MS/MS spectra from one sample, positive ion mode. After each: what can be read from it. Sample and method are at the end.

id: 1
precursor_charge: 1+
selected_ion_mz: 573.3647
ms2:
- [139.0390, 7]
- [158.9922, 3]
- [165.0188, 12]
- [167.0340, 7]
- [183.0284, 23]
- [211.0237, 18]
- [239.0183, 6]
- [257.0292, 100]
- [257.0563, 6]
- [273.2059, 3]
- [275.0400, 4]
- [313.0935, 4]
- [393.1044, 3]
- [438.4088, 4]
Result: No confident match or formula. RT 518 s.

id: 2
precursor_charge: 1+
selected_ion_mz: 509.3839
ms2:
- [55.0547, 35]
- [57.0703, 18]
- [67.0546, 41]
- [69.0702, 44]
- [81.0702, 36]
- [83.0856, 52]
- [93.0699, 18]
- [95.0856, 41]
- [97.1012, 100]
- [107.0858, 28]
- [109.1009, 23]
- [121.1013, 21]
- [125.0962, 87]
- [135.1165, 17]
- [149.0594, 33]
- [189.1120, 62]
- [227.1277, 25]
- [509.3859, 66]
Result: Best ion formula, uncertain: C30H53O6+. RT 513 s.
Assigned peaks: 509.3859 = C30H53O6+ (precursor); 227.1277 = C12H19O4+; 189.1120 = C9H17O4+; 149.0594 = C9H9O2+; 135.1165 = C10H15+; 125.0962 = C8H13O+; 109.1009 = C8H13+; 107.0858 = C8H11+; 97.1012 = C7H13+; 95.0856 = C7H11+; 93.0699 = C7H9+; 83.0856 = C6H11+; 81.0702 = C6H9+; 69.0702 = C5H9+; 67.0546 = C5H7+; 57.0703 = C4H9+; 55.0547 = C4H7+

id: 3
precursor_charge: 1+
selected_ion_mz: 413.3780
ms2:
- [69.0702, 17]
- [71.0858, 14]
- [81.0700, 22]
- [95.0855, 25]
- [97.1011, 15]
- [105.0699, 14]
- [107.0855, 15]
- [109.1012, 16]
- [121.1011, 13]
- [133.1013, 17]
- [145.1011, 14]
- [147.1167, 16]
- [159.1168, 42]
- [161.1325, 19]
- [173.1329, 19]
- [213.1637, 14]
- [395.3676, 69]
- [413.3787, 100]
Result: Composition C29H49O+; not identified further. RT 516 s.
Assigned peaks: 413.3787 = C29H49O+ (precursor); 395.3676 = C29H47+ (H2O lost); 213.1637 = C16H21+; 173.1329 = C13H17+; 161.1325 = C12H17+; 159.1168 = C12H15+; 147.1167 = C11H15+; 145.1011 = C11H13+; 133.1013 = C10H13+; 109.1012 = C8H13+; 107.0855 = C8H11+; 105.0699 = C8H9+; 97.1011 = C7H13+; 95.0855 = C7H11+; 81.0700 = C6H9+; 71.0858 = C5H11+; 69.0702 = C5H9+

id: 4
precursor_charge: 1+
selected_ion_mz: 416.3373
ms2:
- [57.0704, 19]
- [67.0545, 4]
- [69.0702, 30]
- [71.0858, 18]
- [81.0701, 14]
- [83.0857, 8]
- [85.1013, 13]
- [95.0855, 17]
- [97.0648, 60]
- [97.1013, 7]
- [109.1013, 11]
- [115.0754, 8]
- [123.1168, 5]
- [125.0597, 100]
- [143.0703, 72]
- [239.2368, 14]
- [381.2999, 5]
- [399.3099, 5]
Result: Composition C23H46NO5+; not identified further. RT 504 s.
Assigned peaks: 399.3099 = C23H43O5+ (NH3 lost); 381.2999 = C23H41O4+ (H2O + NH3 lost); 239.2368 = C16H31O+ (C7H15NO4 lost); 143.0703 = C7H11O3+; 125.0597 = C7H9O2+; 123.1168 = C9H15+; 115.0754 = C6H11O2+; 109.1013 = C8H13+; 97.1013 = C7H13+; 97.0648 = C6H9O+; 95.0855 = C7H11+; 85.1013 = C6H13+; 83.0857 = C6H11+; 81.0701 = C6H9+; 71.0858 = C5H11+; 69.0702 = C5H9+; 57.0704 = C4H9+

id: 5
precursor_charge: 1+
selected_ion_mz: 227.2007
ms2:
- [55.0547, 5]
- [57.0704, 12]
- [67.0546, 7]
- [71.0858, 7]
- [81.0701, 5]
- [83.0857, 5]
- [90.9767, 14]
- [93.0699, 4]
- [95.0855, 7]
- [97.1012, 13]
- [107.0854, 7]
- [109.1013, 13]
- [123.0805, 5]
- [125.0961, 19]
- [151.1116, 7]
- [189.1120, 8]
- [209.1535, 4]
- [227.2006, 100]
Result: Composition C14H27O2+; not identified further. RT 505 s.
Assigned peaks: 227.2006 = C14H27O2+ (precursor); 125.0961 = C8H13O+ (C6H14O lost); 123.0805 = C8H11O+ (C6H16O lost); 109.1013 = C8H13+ (C6H14O2 lost); 107.0854 = C8H11+ (C6H16O2 lost); 97.1012 = C7H13+ (C7H14O2 lost); 95.0855 = C7H11+ (C7H16O2 lost); 93.0699 = C7H9+ (C7H18O2 lost); 83.0857 = C6H11+ (C8H16O2 lost); 81.0701 = C6H9+ (C8H18O2 lost); 71.0858 = C5H11+ (C9H16O2 lost); 67.0546 = C5H7+ (C9H20O2 lost); 57.0704 = C4H9+ (C10H18O2 lost); 55.0547 = C4H7+ (C10H20O2 lost)

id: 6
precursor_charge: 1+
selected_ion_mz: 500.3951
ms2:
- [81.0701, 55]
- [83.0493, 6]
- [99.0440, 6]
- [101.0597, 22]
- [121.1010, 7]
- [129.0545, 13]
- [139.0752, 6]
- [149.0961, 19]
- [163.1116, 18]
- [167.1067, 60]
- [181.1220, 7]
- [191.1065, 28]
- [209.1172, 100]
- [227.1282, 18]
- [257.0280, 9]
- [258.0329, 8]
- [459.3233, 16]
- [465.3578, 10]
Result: Likely formula C28H50O6 ([M+NH4]+, ion C28H54NO6+). RT 525 s.
Assigned peaks: 465.3578 = C28H49O5+ (H2O + NH3 lost); 227.1282 = C12H19O4+; 209.1172 = C12H17O3+; 191.1065 = C12H15O2+; 181.1220 = C11H17O2+; 167.1067 = C10H15O2+; 163.1116 = C11H15O+; 149.0961 = C10H13O+; 139.0752 = C8H11O2+; 129.0545 = C6H9O3+; 101.0597 = C5H9O2+; 99.0440 = C5H7O2+; 83.0493 = C5H7O+; 81.0701 = C6H9+

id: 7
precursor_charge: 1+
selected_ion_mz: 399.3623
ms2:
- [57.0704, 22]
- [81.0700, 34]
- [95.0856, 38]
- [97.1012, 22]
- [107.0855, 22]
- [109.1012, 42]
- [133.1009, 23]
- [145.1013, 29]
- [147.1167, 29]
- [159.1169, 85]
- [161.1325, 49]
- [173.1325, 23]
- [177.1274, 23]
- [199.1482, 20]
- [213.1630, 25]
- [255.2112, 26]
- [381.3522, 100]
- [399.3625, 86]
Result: Composition C28H47O+; not identified further. RT 533 s.
Possible structures (probability): ergosta-5,7-dien-3betabeta-ol, CC(C)C(C)CCC(C)C1CCC2C3=CC=C4CC(O)CCC4(C)C3CCC21C as [M+H]+, p=9%; CC(C)C(C)CCC(C)C1CCC2C3C(O)C(O)C4CC(O)CCC4(C)C3CCC12C as [M+H-2H2O]+ (in silico), p=3%; other, p=88%
Assigned peaks: 399.3625 = C28H47O+ (precursor); 381.3522 = C28H45+ (H2O lost); 255.2112 = C19H27+ (C9H20O lost); 213.1630 = C16H21+ (C12H26O lost); 199.1482 = C15H19+; 177.1274 = C12H17O+; 173.1325 = C13H17+; 161.1325 = C12H17+; 159.1169 = C12H15+; 147.1167 = C11H15+; 145.1013 = C11H13+; 133.1009 = C10H13+; 109.1012 = C8H13+; 107.0855 = C8H11+; 97.1012 = C7H13+; 95.0856 = C7H11+; 81.0700 = C6H9+; 57.0704 = C4H9+

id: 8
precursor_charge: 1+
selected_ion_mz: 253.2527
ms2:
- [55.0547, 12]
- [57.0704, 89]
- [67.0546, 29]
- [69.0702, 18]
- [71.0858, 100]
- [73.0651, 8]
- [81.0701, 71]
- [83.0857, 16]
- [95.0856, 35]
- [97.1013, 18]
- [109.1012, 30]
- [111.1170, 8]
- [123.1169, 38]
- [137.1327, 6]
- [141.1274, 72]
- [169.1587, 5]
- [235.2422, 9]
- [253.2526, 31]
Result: Composition C17H33O+; not identified further. Likely class: Fatty Acyls. RT 508 s.
Assigned peaks: 253.2526 = C17H33O+ (precursor); 235.2422 = C17H31+ (H2O lost); 169.1587 = C11H21O+ (C6H12 lost); 141.1274 = C9H17O+ (C8H16 lost); 137.1327 = C10H17+ (C7H16O lost); 123.1169 = C9H15+ (C8H18O lost); 111.1170 = C8H15+ (C9H18O lost); 109.1012 = C8H13+ (C9H20O lost); 97.1013 = C7H13+ (C10H20O lost); 95.0856 = C7H11+ (C10H22O lost); 83.0857 = C6H11+ (C11H22O lost); 81.0701 = C6H9+ (C11H24O lost); 73.0651 = C4H9O+ (C13H24 lost); 71.0858 = C5H11+ (C12H22O lost); 69.0702 = C5H9+ (C12H24O lost); 67.0546 = C5H7+ (C12H26O lost); 57.0704 = C4H9+ (C13H24O lost); 55.0547 = C4H7+ (C13H26O lost)

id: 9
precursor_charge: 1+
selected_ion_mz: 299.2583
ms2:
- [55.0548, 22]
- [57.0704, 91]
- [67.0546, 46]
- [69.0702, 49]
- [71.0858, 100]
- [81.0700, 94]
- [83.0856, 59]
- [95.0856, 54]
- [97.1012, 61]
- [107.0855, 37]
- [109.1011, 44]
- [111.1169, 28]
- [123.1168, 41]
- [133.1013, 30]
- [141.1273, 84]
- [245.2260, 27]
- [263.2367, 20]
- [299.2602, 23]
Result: Composition C18H35O3+; not identified further. RT 507 s.
Assigned peaks: 299.2602 = C18H35O3+ (precursor); 263.2367 = C18H31O+ (2 H2O lost); 245.2260 = C18H29+ (3 H2O lost); 141.1273 = C9H17O+ (C9H18O2 lost); 133.1013 = C10H13+ (C8H22O3 lost); 123.1168 = C9H15+ (C9H20O3 lost); 111.1169 = C8H15+ (C10H20O3 lost); 109.1011 = C8H13+ (C10H22O3 lost); 107.0855 = C8H11+ (C10H24O3 lost); 97.1012 = C7H13+; 95.0856 = C7H11+; 83.0856 = C6H11+; 81.0700 = C6H9+; 71.0858 = C5H11+; 69.0702 = C5H9+; 67.0546 = C5H7+; 57.0704 = C4H9+; 55.0548 = C4H7+

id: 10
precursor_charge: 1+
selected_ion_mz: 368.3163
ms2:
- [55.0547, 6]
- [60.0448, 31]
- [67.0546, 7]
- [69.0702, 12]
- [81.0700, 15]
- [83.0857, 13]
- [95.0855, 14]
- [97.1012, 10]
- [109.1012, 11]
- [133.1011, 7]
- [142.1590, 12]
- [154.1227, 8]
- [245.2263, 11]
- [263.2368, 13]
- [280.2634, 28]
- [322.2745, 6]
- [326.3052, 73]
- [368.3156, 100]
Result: Best ion formula, uncertain: C22H42NO3+. RT 516 s.
Assigned peaks: 368.3156 = C22H42NO3+ (precursor); 326.3052 = C20H40NO2+ (C2H2O lost); 322.2745 = C20H36NO2+ (C2H6O lost); 280.2634 = C18H34NO+ (C4H8O2 lost); 263.2368 = C18H31O+ (C4H11NO2 lost); 154.1227 = C9H16NO+; 142.1590 = C9H20N+; 133.1011 = C10H13+; 109.1012 = C8H13+; 97.1012 = C7H13+; 95.0855 = C7H11+; 83.0857 = C6H11+; 81.0700 = C6H9+; 69.0702 = C5H9+; 67.0546 = C5H7+; 60.0448 = C2H6NO+; 55.0547 = C4H7+

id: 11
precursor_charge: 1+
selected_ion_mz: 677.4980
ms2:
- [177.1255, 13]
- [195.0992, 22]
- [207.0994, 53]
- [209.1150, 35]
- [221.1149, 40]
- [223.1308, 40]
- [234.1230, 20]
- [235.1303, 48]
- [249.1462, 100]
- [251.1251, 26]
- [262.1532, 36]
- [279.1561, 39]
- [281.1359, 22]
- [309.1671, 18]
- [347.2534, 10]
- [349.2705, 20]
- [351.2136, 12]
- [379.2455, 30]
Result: No confident match or formula. RT 534 s.

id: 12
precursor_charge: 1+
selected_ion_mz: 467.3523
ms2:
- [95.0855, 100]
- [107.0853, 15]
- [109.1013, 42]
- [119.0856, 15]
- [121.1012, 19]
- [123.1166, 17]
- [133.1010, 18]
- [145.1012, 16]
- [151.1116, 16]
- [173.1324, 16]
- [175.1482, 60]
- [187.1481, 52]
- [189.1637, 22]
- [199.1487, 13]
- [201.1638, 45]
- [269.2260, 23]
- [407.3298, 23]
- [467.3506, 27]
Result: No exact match. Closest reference: methyl betulonate, C=C(C)C1CCC2(C(=O)OC)CCC3(C)C(CCC4C5(C)CCC(=O)C(C)(C)C5CCC43C)C12 ([M+H-H2O]+ 451.3571), shifted by +15.9949 (+O). That gives C31H47O3+. Most simply an extra oxygen (hydroxylated or oxidized form), position undetermined. The scaffold is a hypothesis. RT 514 s.
Assigned peaks: 467.3506 = C31H47O3+ (precursor); 407.3298 = C29H43O+ (C2H4O2 lost); 201.1638 = C15H21+; 199.1487 = C15H19+; 189.1637 = C14H21+; 187.1481 = C14H19+; 175.1482 = C13H19+; 173.1324 = C13H17+; 151.1116 = C10H15O+; 145.1012 = C11H13+; 133.1010 = C10H13+; 123.1166 = C9H15+; 119.0856 = C9H11+; 109.1013 = C8H13+; 107.0853 = C8H11+; 95.0855 = C7H11+

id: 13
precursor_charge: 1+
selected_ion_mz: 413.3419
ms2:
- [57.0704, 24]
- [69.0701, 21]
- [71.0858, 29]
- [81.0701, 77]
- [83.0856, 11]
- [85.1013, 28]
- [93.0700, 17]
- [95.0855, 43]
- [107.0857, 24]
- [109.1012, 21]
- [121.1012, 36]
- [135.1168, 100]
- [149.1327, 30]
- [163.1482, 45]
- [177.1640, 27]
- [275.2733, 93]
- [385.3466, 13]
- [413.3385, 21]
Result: Composition C28H45O2+; not identified further. RT 520 s.
Assigned peaks: 413.3385 = C28H45O2+ (precursor); 385.3466 = C27H45O+ (CO lost); 275.2733 = C20H35+ (C8H10O2 lost); 177.1640 = C13H21+; 163.1482 = C12H19+; 149.1327 = C11H17+; 135.1168 = C10H15+; 109.1012 = C8H13+; 107.0857 = C8H11+; 95.0855 = C7H11+; 93.0700 = C7H9+; 85.1013 = C6H13+; 83.0856 = C6H11+; 81.0701 = C6H9+; 71.0858 = C5H11+; 69.0701 = C5H9+; 57.0704 = C4H9+

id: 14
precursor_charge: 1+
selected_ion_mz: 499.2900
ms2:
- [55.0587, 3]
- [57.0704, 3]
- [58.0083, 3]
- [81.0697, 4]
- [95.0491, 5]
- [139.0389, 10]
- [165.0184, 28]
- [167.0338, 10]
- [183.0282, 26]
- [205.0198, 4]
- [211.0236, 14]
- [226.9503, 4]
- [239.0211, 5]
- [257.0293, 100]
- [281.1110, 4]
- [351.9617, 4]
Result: No confident match or formula. RT 520 s.

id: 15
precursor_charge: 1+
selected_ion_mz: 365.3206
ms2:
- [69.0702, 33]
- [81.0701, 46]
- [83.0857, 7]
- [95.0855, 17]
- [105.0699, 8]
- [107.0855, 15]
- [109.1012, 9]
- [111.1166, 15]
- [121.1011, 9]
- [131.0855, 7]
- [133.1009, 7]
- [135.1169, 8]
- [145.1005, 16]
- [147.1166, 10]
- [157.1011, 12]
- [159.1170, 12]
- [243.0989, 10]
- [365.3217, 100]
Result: Composition C27H41+; not identified further. Likely class: Steroids and steroid derivatives. RT 501 s.
Assigned peaks: 365.3217 = C27H41+ (precursor); 159.1170 = C12H15+; 157.1011 = C12H13+; 147.1166 = C11H15+; 145.1005 = C11H13+; 135.1169 = C10H15+; 133.1009 = C10H13+; 131.0855 = C10H11+; 111.1166 = C8H15+; 109.1012 = C8H13+; 107.0855 = C8H11+; 105.0699 = C8H9+; 95.0855 = C7H11+; 83.0857 = C6H11+; 81.0701 = C6H9+; 69.0702 = C5H9+

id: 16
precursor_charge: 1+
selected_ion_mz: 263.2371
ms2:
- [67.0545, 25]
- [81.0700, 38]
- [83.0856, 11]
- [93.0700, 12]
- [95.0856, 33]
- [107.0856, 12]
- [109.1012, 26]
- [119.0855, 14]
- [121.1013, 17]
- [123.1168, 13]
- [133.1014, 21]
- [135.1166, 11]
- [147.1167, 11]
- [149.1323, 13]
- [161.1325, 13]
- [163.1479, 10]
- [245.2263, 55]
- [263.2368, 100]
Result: Composition C18H31O+; not identified further. Likely class: Fatty Acyls. RT 518 s.
Assigned peaks: 263.2368 = C18H31O+ (precursor); 245.2263 = C18H29+ (H2O lost); 163.1479 = C12H19+ (C6H12O lost); 161.1325 = C12H17+ (C6H14O lost); 149.1323 = C11H17+ (C7H14O lost); 147.1167 = C11H15+ (C7H16O lost); 135.1166 = C10H15+ (C8H16O lost); 133.1014 = C10H13+ (C8H18O lost); 123.1168 = C9H15+ (C9H16O lost); 119.0855 = C9H11+ (C9H20O lost); 109.1012 = C8H13+ (C10H18O lost); 107.0856 = C8H11+ (C10H20O lost); 95.0856 = C7H11+ (C11H20O lost); 93.0700 = C7H9+ (C11H22O lost); 83.0856 = C6H11+ (C12H20O lost); 81.0700 = C6H9+ (C12H22O lost); 67.0545 = C5H7+ (C13H24O lost)

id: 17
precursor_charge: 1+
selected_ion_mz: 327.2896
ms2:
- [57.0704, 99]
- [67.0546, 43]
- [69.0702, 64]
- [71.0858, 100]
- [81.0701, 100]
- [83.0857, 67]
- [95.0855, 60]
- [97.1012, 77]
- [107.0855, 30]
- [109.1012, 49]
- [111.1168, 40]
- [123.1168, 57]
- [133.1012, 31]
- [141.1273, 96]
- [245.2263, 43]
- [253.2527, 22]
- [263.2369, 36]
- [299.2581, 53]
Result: Composition C20H39O3+; not identified further. RT 508 s.
Assigned peaks: 299.2581 = C18H35O3+ (C2H4 lost); 263.2369 = C18H31O+ (C2H8O2 lost); 253.2527 = C17H33O+ (C3H6O2 lost); 245.2263 = C18H29+ (C2H10O3 lost); 141.1273 = C9H17O+ (C11H22O2 lost); 133.1012 = C10H13+ (C10H26O3 lost); 123.1168 = C9H15+; 111.1168 = C8H15+; 109.1012 = C8H13+; 107.0855 = C8H11+; 97.1012 = C7H13+; 95.0855 = C7H11+; 83.0857 = C6H11+; 81.0701 = C6H9+; 71.0858 = C5H11+; 69.0702 = C5H9+; 67.0546 = C5H7+; 57.0704 = C4H9+

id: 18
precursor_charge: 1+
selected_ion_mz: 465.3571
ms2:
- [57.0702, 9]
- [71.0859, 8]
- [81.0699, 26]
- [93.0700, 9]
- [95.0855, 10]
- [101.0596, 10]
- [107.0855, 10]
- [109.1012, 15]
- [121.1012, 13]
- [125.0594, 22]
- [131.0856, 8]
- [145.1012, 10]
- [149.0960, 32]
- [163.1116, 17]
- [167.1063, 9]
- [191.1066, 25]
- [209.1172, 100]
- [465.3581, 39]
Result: Best ion formula, uncertain: C28H49O5+. This ion alone may not settle the call. RT 524 s.
Assigned peaks: 465.3581 = C28H49O5+ (precursor); 209.1172 = C12H17O3+; 191.1066 = C12H15O2+; 167.1063 = C10H15O2+; 163.1116 = C11H15O+; 149.0960 = C10H13O+; 145.1012 = C11H13+; 131.0856 = C10H11+; 125.0594 = C7H9O2+; 109.1012 = C8H13+; 107.0855 = C8H11+; 101.0596 = C5H9O2+; 95.0855 = C7H11+; 93.0700 = C7H9+; 81.0699 = C6H9+; 71.0859 = C5H11+; 57.0702 = C4H9+

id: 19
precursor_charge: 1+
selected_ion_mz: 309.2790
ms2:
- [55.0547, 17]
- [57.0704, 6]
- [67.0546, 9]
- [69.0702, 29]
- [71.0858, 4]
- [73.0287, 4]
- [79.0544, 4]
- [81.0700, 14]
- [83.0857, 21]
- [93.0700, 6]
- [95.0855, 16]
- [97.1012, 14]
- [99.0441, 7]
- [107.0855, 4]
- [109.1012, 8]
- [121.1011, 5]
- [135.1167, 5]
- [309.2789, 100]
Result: Composition C20H37O2+; not identified further. RT 505 s.
Assigned peaks: 309.2789 = C20H37O2+ (precursor); 135.1167 = C10H15+ (C10H22O2 lost); 109.1012 = C8H13+; 107.0855 = C8H11+; 99.0441 = C5H7O2+; 97.1012 = C7H13+; 95.0855 = C7H11+; 93.0700 = C7H9+; 83.0857 = C6H11+; 81.0700 = C6H9+; 79.0544 = C6H7+; 73.0287 = C3H5O2+; 71.0858 = C5H11+; 69.0702 = C5H9+; 67.0546 = C5H7+; 57.0704 = C4H9+; 55.0547 = C4H7+

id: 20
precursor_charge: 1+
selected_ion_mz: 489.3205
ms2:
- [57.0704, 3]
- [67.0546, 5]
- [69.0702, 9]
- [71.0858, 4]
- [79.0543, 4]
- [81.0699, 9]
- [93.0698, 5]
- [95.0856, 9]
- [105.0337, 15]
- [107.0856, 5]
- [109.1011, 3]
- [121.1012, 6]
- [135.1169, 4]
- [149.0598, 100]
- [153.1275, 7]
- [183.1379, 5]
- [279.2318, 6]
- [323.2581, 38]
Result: Best ion formula, uncertain: C29H45O6+. RT 500 s.
Assigned peaks: 323.2581 = C20H35O3+ (C9H10O3 lost); 279.2318 = C18H31O2+; 183.1379 = C11H19O2+; 153.1275 = C10H17O+; 149.0598 = C9H9O2+; 135.1169 = C10H15+; 107.0856 = C8H11+; 105.0337 = C7H5O+; 95.0856 = C7H11+; 93.0698 = C7H9+; 81.0699 = C6H9+; 71.0858 = C5H11+; 69.0702 = C5H9+; 67.0546 = C5H7+

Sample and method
Source given for the study: environmental samples
Mass spectrometer: Q Exactive
Preparation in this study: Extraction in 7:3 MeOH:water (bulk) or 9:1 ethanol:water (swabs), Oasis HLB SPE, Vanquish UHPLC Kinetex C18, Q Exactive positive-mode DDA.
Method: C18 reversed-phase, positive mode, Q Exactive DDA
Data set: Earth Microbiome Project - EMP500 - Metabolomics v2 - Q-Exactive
